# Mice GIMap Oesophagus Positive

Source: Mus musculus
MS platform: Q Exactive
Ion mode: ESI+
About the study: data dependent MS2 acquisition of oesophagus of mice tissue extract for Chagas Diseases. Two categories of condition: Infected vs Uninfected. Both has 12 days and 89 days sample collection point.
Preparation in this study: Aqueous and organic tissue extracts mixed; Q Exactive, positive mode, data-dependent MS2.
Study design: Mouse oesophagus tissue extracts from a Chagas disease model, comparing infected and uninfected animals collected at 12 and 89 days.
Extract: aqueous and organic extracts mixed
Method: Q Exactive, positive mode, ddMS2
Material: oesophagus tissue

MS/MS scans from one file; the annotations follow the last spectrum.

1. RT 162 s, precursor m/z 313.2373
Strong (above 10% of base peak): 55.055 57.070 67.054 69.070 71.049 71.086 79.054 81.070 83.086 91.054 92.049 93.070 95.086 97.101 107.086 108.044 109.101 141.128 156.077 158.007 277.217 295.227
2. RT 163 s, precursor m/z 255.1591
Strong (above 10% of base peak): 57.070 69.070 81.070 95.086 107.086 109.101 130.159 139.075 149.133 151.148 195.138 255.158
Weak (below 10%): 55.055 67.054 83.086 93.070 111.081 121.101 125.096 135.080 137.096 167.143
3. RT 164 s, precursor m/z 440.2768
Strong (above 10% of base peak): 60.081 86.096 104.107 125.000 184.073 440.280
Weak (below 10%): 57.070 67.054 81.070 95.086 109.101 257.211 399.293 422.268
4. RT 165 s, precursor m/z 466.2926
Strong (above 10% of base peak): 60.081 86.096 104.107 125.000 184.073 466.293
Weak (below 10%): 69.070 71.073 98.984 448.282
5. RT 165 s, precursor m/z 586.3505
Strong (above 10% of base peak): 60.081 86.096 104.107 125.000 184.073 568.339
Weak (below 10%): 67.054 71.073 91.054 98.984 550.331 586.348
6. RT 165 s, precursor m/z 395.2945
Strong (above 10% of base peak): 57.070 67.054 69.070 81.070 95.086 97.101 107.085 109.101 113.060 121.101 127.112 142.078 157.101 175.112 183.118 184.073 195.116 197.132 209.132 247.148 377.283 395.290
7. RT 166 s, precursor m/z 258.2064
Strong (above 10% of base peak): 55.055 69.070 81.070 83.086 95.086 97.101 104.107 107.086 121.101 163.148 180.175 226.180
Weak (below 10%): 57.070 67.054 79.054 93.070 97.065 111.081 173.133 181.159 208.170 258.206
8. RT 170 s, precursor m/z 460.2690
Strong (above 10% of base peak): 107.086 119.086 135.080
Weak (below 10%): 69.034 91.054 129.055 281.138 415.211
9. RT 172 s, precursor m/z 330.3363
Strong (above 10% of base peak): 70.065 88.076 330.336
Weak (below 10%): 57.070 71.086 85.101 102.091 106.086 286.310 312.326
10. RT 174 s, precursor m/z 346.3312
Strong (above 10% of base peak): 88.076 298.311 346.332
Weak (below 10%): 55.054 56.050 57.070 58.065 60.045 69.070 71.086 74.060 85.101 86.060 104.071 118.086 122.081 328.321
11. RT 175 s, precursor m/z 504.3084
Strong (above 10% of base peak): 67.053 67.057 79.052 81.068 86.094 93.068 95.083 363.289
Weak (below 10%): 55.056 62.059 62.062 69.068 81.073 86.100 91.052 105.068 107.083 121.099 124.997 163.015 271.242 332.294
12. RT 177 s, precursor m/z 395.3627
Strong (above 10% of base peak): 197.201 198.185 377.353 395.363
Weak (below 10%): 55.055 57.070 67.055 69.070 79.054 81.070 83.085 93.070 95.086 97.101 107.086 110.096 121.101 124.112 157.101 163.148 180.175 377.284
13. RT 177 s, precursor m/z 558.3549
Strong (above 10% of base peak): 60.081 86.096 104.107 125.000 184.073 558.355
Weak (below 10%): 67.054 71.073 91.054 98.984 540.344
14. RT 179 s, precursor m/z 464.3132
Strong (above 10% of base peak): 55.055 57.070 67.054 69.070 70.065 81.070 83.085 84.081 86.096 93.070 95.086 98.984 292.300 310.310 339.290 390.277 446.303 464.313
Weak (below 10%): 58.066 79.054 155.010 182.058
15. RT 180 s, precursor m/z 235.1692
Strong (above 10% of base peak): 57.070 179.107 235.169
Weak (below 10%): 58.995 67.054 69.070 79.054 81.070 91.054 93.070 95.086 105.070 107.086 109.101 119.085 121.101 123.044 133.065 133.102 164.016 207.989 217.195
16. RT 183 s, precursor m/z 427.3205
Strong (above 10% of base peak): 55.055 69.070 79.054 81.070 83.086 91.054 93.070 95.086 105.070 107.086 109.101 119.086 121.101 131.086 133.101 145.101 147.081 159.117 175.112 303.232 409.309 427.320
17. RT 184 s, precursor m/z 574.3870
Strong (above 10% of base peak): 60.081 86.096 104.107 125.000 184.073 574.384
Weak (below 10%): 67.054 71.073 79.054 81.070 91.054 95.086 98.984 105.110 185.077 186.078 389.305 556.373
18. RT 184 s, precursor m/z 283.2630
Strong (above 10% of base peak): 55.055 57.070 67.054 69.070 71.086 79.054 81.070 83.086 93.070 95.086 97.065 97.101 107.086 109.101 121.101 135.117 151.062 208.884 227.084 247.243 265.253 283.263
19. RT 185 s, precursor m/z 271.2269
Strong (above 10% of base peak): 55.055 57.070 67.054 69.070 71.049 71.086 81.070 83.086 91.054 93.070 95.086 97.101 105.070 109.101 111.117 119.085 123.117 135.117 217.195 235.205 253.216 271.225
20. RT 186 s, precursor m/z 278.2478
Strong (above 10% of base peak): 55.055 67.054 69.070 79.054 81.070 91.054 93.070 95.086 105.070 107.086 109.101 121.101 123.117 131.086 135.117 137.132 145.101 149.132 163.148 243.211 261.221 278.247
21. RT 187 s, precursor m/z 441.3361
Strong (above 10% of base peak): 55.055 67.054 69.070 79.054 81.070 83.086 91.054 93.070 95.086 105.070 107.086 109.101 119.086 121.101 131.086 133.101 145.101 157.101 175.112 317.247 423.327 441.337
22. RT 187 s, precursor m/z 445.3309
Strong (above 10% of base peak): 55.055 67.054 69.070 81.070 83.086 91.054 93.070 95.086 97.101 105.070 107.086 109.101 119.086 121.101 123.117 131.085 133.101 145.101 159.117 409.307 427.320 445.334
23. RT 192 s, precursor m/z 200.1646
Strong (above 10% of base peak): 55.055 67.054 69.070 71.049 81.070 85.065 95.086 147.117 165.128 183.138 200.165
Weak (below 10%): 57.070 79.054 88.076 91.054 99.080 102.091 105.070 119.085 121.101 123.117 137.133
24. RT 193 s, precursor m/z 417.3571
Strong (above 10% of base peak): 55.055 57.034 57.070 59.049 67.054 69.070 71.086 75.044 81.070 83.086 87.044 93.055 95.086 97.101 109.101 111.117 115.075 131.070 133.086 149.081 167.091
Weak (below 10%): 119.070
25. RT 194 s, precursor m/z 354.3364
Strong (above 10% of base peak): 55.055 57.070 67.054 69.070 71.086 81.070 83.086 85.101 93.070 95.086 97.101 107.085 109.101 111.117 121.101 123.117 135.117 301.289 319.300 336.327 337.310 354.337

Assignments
1 (313.2373): Ion formula C18H33O4+; adduct and structure open.
Peak formulas, by exact mass: 55.055 C4H7+; 57.070 C4H9+; 67.054 C5H7+; 69.070 C5H9+; 71.049 C4H7O+; 71.086 C5H11+; 79.054 C6H7+; 81.070 C6H9+; 83.086 C6H11+; 91.054 C7H7+; 93.070 C7H9+; 95.086 C7H11+; 97.101 C7H13+; 107.086 C8H11+; 109.101 C8H13+; 141.128 C9H17O+; 277.217 C18H29O2+ (2 H2O lost); 295.227 C18H31O3+ (H2O lost)
2 (255.1591): Ion formula C14H23O4+; adduct and structure open.
Peak formulas, by exact mass: 55.055 C4H7+; 57.070 C4H9+; 67.054 C5H7+; 69.070 C5H9+; 81.070 C6H9+; 83.086 C6H11+; 93.070 C7H9+; 95.086 C7H11+; 107.086 C8H11+; 109.101 C8H13+; 111.081 C7H11O+; 121.101 C9H13+; 125.096 C8H13O+; 135.080 C9H11O+; 137.096 C9H13O+; 139.075 C8H11O2+; 149.133 C11H17+; 151.148 C11H19+; 167.143 C11H19O+ (C3H4O3 lost); 195.138 C12H19O2+ (C2H4O2 lost); 255.158 C14H23O4+ precursor
3 (440.2768): Fragments are those of a lysophosphatidylcholine. Mass fits LPC 12:0, C20H42NO7P, as [M+H]+. Branching and the place of the chain on the backbone are not determined.
Peak formulas, by exact mass: 60.081 C3H10N+; 86.096 C5H12N+; 104.107 C5H14NO+; 125.000 C2H6O4P+; 184.073 C5H15NO4P+; 422.268 C20H41NO6P+ (H2O lost); 440.280 C20H43NO7P+ precursor
4 (466.2926): Lipid: LPC 14:1 (C22H44NO7P, [M+H]+).
Peak formulas, by exact mass: 60.081 C3H10N+; 86.096 C5H12N+; 104.107 C5H14NO+; 125.000 C2H6O4P+; 184.073 C5H15NO4P+; 448.282 C22H43NO6P+ (H2O lost); 466.293 C22H45NO7P+ precursor
5 (586.3505): [M+H]+ of PC 22:4, C30H52NO8P.
Peak formulas, by exact mass: 60.081 C3H10N+; 86.096 C5H12N+; 104.107 C5H14NO+; 125.000 C2H6O4P+; 184.073 C5H15NO4P+; 568.339 C30H51NO7P+ (H2O lost); 586.348 C30H53NO8P+ precursor
6 (395.2945): Best ion formula, uncertain: C27H39O2+.
Peak formulas, by exact mass: 57.070 C4H9+; 67.054 C5H7+; 69.070 C5H9+; 81.070 C6H9+; 95.086 C7H11+; 97.101 C7H13+; 107.085 C8H11+; 109.101 C8H13+; 113.060 C6H9O2+; 121.101 C9H13+; 127.112 C8H15O+; 142.078 C11H10+•; 157.101 C12H13+; 175.112 C12H15O+; 183.118 C14H15+; 195.116 C15H15+; 197.132 C15H17+; 209.132 C16H17+; 377.283 C27H37O+ (H2O lost)
7 (258.2064): Ion formula C14H28NO3+; adduct and structure open.
Peak formulas, by exact mass: 55.055 C4H7+; 57.070 C4H9+; 67.054 C5H7+; 69.070 C5H9+; 79.054 C6H7+; 81.070 C6H9+; 83.086 C6H11+; 93.070 C7H9+; 95.086 C7H11+; 97.065 C6H9O+; 97.101 C7H13+; 104.107 C5H14NO+; 107.086 C8H11+; 111.081 C7H11O+; 121.101 C9H13+; 163.148 C12H19+ (C2H9NO3 lost); 173.133 C13H17+ (CH11NO3 lost); 180.175 C12H22N+ (C2H6O3 lost); 181.159 C12H21O+ (C2H7NO2 lost); 208.170 C13H22NO+ (CH6O2 lost); 226.180 C13H24NO2+ (CH4O lost); 258.206 C14H28NO3+ precursor
8 (460.2690): Formula only (level 4): ion C26H38NO6+; adduct uncertain.
Peak formulas, by exact mass: 69.034 C4H5O+; 107.086 C8H11+; 119.086 C9H11+; 135.080 C9H11O+; 415.211 C24H31O6+ (C2H7N lost)
9 (330.3363): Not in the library, but it fragments like Lauryldiethanolamine (CCCCCCCCCCCCN(CCO)CCO) offset by +56.0626 = +C4H8. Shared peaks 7, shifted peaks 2. Formula C20H43NO2, [M+H]+. Most simply C4H8 more (longer chain), position undetermined.
Peak formulas, by exact mass: 57.070 C4H9+; 70.065 C4H8N+; 71.086 C5H11+; 85.101 C6H13+; 88.076 C4H10NO+; 102.091 C5H12NO+; 106.086 C4H12NO2+; 286.310 C18H40NO+ (C2H4O lost); 312.326 C20H42NO+ (H2O lost); 330.336 C20H44NO2+ precursor
10 (346.3312): Ion formula C20H44NO3+; adduct and structure open.
Peak formulas, by exact mass: 56.050 C3H6N+; 57.070 C4H9+; 58.065 C3H8N+; 60.045 C2H6NO+; 71.086 C5H11+; 74.060 C3H8NO+; 86.060 C4H8NO+; 88.076 C4H10NO+; 118.086 C5H12NO2+; 122.081 C4H12NO3+; 298.311 C19H40NO+ (CH4O2 lost); 328.321 C20H42NO2+ (H2O lost); 346.332 C20H44NO3+ precursor
11 (504.3084): Level 3: LPE 20:3 | C25H46NO7P | [M+H]+.
Peak formulas, by exact mass: 163.015 C5H8O4P+; 271.242 C20H31+; 332.294 C22H38NO+; 363.289 C23H39O3+
12 (395.3627): Best ion formula, uncertain: C24H47N2O2+.
Peak formulas, by exact mass: 55.055 C4H7+; 57.070 C4H9+; 67.055 C5H7+; 69.070 C5H9+; 79.054 C6H7+; 81.070 C6H9+; 83.085 C6H11+; 93.070 C7H9+; 95.086 C7H11+; 97.101 C7H13+; 107.086 C8H11+; 110.096 C7H12N+; 121.101 C9H13+; 124.112 C8H14N+; 157.101 C12H13+; 163.148 C12H19+; 180.175 C12H22N+; 197.201 C12H25N2+; 198.185 C12H24NO+; 377.353 C24H45N2O+ (H2O lost); 395.363 C24H47N2O2+ precursor
13 (558.3549): Lipid: LPC 21:4 (C29H52NO7P, [M+H]+).
Peak formulas, by exact mass: 60.081 C3H10N+; 86.096 C5H12N+; 104.107 C5H14NO+; 125.000 C2H6O4P+; 184.073 C5H15NO4P+; 540.344 C29H51NO6P+ (H2O lost); 558.355 C29H53NO7P+ precursor
14 (464.3132): C23H46NO6P, [M+H]+: LPE O-18:2 or an isomer (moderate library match).
Peak formulas, by exact mass: 70.065 C4H8N+; 79.054 C6H7+; 81.070 C6H9+; 83.085 C6H11+; 84.081 C5H10N+; 93.070 C7H9+; 95.086 C7H11+; 98.984 H4O4P+; 155.010 C3H8O5P+; 292.300 C20H38N+; 310.310 C20H40NO+; 390.277 C20H41NO4P+ (C3H6O2 lost); 446.303 C23H45NO5P+ (H2O lost); 464.313 C23H47NO6P+ precursor
15 (235.1692): Ion formula C15H23O2+; adduct and structure open.
Peak formulas, by exact mass: 57.070 C4H9+; 67.054 C5H7+; 81.070 C6H9+; 91.054 C7H7+; 93.070 C7H9+; 95.086 C7H11+; 105.070 C8H9+; 123.044 C7H7O2+; 133.065 C9H9O+; 179.107 C11H15O2+ (C4H8 lost); 235.169 C15H23O2+ precursor
16 (427.3205): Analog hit: enoxolone | CC1(C(=O)O)CCC2(C)CCC3(C)C(=CC(=O)C4C5(C)CCC(O)C(C)(C)C5CCC43C)C2C1 | [M+H-H2O]+ | delta -26.0157 | -C2H2. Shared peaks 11, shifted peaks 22. That gives C28H43O3+. Treat the relationship as a lead only. Possibly an in-source product of 22.
Peak formulas, by exact mass: 55.055 C4H7+; 69.070 C5H9+; 79.054 C6H7+; 81.070 C6H9+; 83.086 C6H11+; 91.054 C7H7+; 93.070 C7H9+; 95.086 C7H11+; 105.070 C8H9+; 107.086 C8H11+; 109.101 C8H13+; 119.086 C9H11+; 121.101 C9H13+; 131.086 C10H11+; 133.101 C10H13+; 145.101 C11H13+; 159.117 C12H15+; 175.112 C12H15O+; 409.309 C28H41O2+ (H2O lost); 427.320 C28H43O3+ precursor
17 (574.3870): lysophosphatidylcholine; LPC 22:3; C30H56NO7P; [M+H]+.
Peak formulas, by exact mass: 60.081 C3H10N+; 86.096 C5H12N+; 98.984 H4O4P+; 104.107 C5H14NO+; 125.000 C2H6O4P+; 184.073 C5H15NO4P+; 389.305 C25H41O3+; 574.384 C30H57NO7P+ precursor
18 (283.2630): Ion formula C18H35O2+; adduct and structure open.
Peak formulas, by exact mass: 55.055 C4H7+; 57.070 C4H9+; 67.054 C5H7+; 69.070 C5H9+; 71.086 C5H11+; 79.054 C6H7+; 81.070 C6H9+; 83.086 C6H11+; 93.070 C7H9+; 95.086 C7H11+; 97.065 C6H9O+; 97.101 C7H13+; 107.086 C8H11+; 109.101 C8H13+; 121.101 C9H13+; 135.117 C10H15+; 247.243 C18H31+ (2 H2O lost); 265.253 C18H33O+ (H2O lost); 283.263 C18H35O2+ precursor
19 (271.2269): Ion formula C16H31O3+; adduct and structure open.
Peak formulas, by exact mass: 55.055 C4H7+; 57.070 C4H9+; 67.054 C5H7+; 69.070 C5H9+; 71.049 C4H7O+; 71.086 C5H11+; 81.070 C6H9+; 83.086 C6H11+; 91.054 C7H7+; 93.070 C7H9+; 95.086 C7H11+; 97.101 C7H13+; 105.070 C8H9+; 109.101 C8H13+; 111.117 C8H15+; 119.085 C9H11+; 123.117 C9H15+; 135.117 C10H15+; 217.195 C16H25+ (3 H2O lost); 235.205 C16H27O+ (2 H2O lost); 253.216 C16H29O2+ (H2O lost); 271.225 C16H31O3+ precursor
20 (278.2478): Ion formula C18H32NO+; adduct and structure open.
Peak formulas, by exact mass: 55.055 C4H7+; 67.054 C5H7+; 69.070 C5H9+; 79.054 C6H7+; 81.070 C6H9+; 91.054 C7H7+; 93.070 C7H9+; 95.086 C7H11+; 105.070 C8H9+; 107.086 C8H11+; 109.101 C8H13+; 121.101 C9H13+; 123.117 C9H15+; 131.086 C10H11+; 135.117 C10H15+; 137.132 C10H17+; 145.101 C11H13+; 149.132 C11H17+; 163.148 C12H19+; 243.211 C18H27+ (H2O + NH3 lost); 261.221 C18H29O+ (NH3 lost); 278.247 C18H32NO+ precursor
21 (441.3361): Ion formula C29H45O3+; adduct and structure open.
Peak formulas, by exact mass: 55.055 C4H7+; 67.054 C5H7+; 69.070 C5H9+; 79.054 C6H7+; 81.070 C6H9+; 83.086 C6H11+; 91.054 C7H7+; 93.070 C7H9+; 95.086 C7H11+; 105.070 C8H9+; 107.086 C8H11+; 109.101 C8H13+; 119.086 C9H11+; 121.101 C9H13+; 131.086 C10H11+; 133.101 C10H13+; 145.101 C11H13+; 157.101 C12H13+; 175.112 C12H15O+; 317.247 C21H33O2+; 441.337 C29H45O3+ precursor
22 (445.3309): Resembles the [M+H-H2O]+ spectrum of Deoxycholic acid (CC(CCC(=O)O)C1CCC2C3CCC4CC(O)CCC4(C)C3CC(O)C12C, m/z 375.2894); the precursor differs by +C4H6O. 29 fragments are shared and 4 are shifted. That gives C28H45O4+. Treat the relationship as a lead only.
Peak formulas, by exact mass: 55.055 C4H7+; 67.054 C5H7+; 69.070 C5H9+; 81.070 C6H9+; 83.086 C6H11+; 91.054 C7H7+; 93.070 C7H9+; 95.086 C7H11+; 105.070 C8H9+; 107.086 C8H11+; 109.101 C8H13+; 119.086 C9H11+; 121.101 C9H13+; 123.117 C9H15+; 131.085 C10H11+; 133.101 C10H13+; 145.101 C11H13+; 159.117 C12H15+; 427.320 C28H43O3+ (H2O lost); 445.334 C28H45O4+ precursor
23 (200.1646): Ion formula C11H22NO2+; adduct and structure open.
Peak formulas, by exact mass: 55.055 C4H7+; 57.070 C4H9+; 67.054 C5H7+; 69.070 C5H9+; 71.049 C4H7O+; 79.054 C6H7+; 81.070 C6H9+; 85.065 C5H9O+; 88.076 C4H10NO+; 91.054 C7H7+; 95.086 C7H11+; 99.080 C6H11O+; 102.091 C5H12NO+ (C6H10O lost); 105.070 C8H9+ (C3H13NO2 lost); 119.085 C9H11+ (C2H11NO2 lost); 121.101 C9H13+ (C2H9NO2 lost); 123.117 C9H15+ (C2H7NO2 lost); 137.133 C10H17+ (CH5NO2 lost); 147.117 C11H15+ (2 H2O + NH3 lost); 165.128 C11H17O+ (H2O + NH3 lost); 183.138 C11H19O2+ (NH3 lost); 200.165 C11H22NO2+ precursor
24 (417.3571): Likely formula C24H48O5 ([M+H]+, ion C24H49O5+). Likely class: Glycerolipids.
Possible structures for C24H48O5 [M+H]+ (probability): 44% CCCCCCCCC=CCCCCCCCCOCC(O)COCC(O)CO; 12% CCCCCCCCC=CCCCCCCCCOC(CO)COCC(O)CO; 44% not listed
Peak formulas, by exact mass: 55.055 C4H7+; 57.034 C3H5O+; 57.070 C4H9+; 59.049 C3H7O+; 67.054 C5H7+; 69.070 C5H9+; 71.086 C5H11+; 75.044 C3H7O2+; 81.070 C6H9+; 83.086 C6H11+; 87.044 C4H7O2+; 93.055 C3H9O3+; 95.086 C7H11+; 97.101 C7H13+; 109.101 C8H13+; 111.117 C8H15+; 115.075 C6H11O2+; 119.070 C5H11O3+; 131.070 C6H11O3+; 149.081 C6H13O4+; 167.091 C6H15O5+
25 (354.3364): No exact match. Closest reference: FA 22:1 amide ([M+H]+ 338.3417), shifted by +15.9949 (+O). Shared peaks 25, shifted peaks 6. That gives C22H43NO2 ([M+H]+). Most simply an extra oxygen (hydroxylated or oxidized form), position undetermined. The scaffold is a hypothesis.
Peak formulas, by exact mass: 55.055 C4H7+; 57.070 C4H9+; 67.054 C5H7+; 69.070 C5H9+; 71.086 C5H11+; 81.070 C6H9+; 83.086 C6H11+; 85.101 C6H13+; 93.070 C7H9+; 95.086 C7H11+; 97.101 C7H13+; 107.085 C8H11+; 109.101 C8H13+; 111.117 C8H15+; 121.101 C9H13+; 123.117 C9H15+; 135.117 C10H15+; 319.300 C22H39O+ (H2O + NH3 lost); 337.310 C22H41O2+ (NH3 lost); 354.337 C22H44NO2+ precursor
